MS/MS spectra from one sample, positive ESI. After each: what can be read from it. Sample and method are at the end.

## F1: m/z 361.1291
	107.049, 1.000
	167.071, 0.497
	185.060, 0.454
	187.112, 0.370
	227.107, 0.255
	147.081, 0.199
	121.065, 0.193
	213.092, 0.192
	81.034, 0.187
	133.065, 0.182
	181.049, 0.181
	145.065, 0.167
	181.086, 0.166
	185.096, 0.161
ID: C19H21O7+; most likely C19H20O7 as [M+H]+. No structure assigned. (p = 0.83). Observed at 3.4 min.
Peak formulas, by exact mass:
  m/z 81.034 C5H5O+
  m/z 107.049 C7H7O+
  m/z 121.065 C8H9O+
  m/z 133.065 C9H9O+
  m/z 145.065 C10H9O+
  m/z 147.081 C10H11O+
  m/z 167.071 C9H11O3+
  m/z 181.049 C9H9O4+
  m/z 181.086 C10H13O3+
  m/z 185.060 C12H9O2+
  m/z 185.096 C13H13O+
  m/z 187.112 C13H15O+
  m/z 213.092 C14H13O2+
  m/z 227.107 C15H15O2+

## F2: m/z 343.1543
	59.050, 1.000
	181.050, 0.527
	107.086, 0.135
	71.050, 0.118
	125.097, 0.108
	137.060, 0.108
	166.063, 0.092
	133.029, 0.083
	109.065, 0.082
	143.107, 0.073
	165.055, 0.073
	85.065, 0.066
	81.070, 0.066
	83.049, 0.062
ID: Best ion formula, uncertain: C20H23O5+. (p = 0.77). Observed at 3.4 min.
Peak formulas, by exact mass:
  m/z 59.050 C3H7O+
  m/z 71.050 C4H7O+
  m/z 81.070 C6H9+
  m/z 83.049 C5H7O+
  m/z 85.065 C5H9O+
  m/z 107.086 C8H11+
  m/z 109.065 C7H9O+
  m/z 125.097 C8H13O+
  m/z 133.029 C8H5O2+
  m/z 137.060 C8H9O2+
  m/z 143.107 C8H15O2+
  m/z 165.055 C9H9O3+
  m/z 181.050 C9H9O4+

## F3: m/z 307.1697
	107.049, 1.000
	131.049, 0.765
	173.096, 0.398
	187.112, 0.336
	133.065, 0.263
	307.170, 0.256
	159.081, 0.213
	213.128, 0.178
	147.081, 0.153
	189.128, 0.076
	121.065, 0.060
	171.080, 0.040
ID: Ion formula C21H23O2+; adduct and structure open. (p = 0.98). Observed at 3.4 min.
Peak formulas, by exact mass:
  m/z 107.049 C7H7O+
  m/z 121.065 C8H9O+
  m/z 131.049 C9H7O+
  m/z 133.065 C9H9O+
  m/z 147.081 C10H11O+
  m/z 159.081 C11H11O+
  m/z 171.080 C12H11O+
  m/z 173.096 C12H13O+
  m/z 187.112 C13H15O+
  m/z 189.128 C13H17O+
  m/z 213.128 C15H17O+ loss of C6H6O
  m/z 307.170 C21H23O2+ (precursor)

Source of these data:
Sample origin: Homo sapiens
Mass spectrometer: Q Exactive
Material: skin swab
Data set: Pharm vs Control Skin study
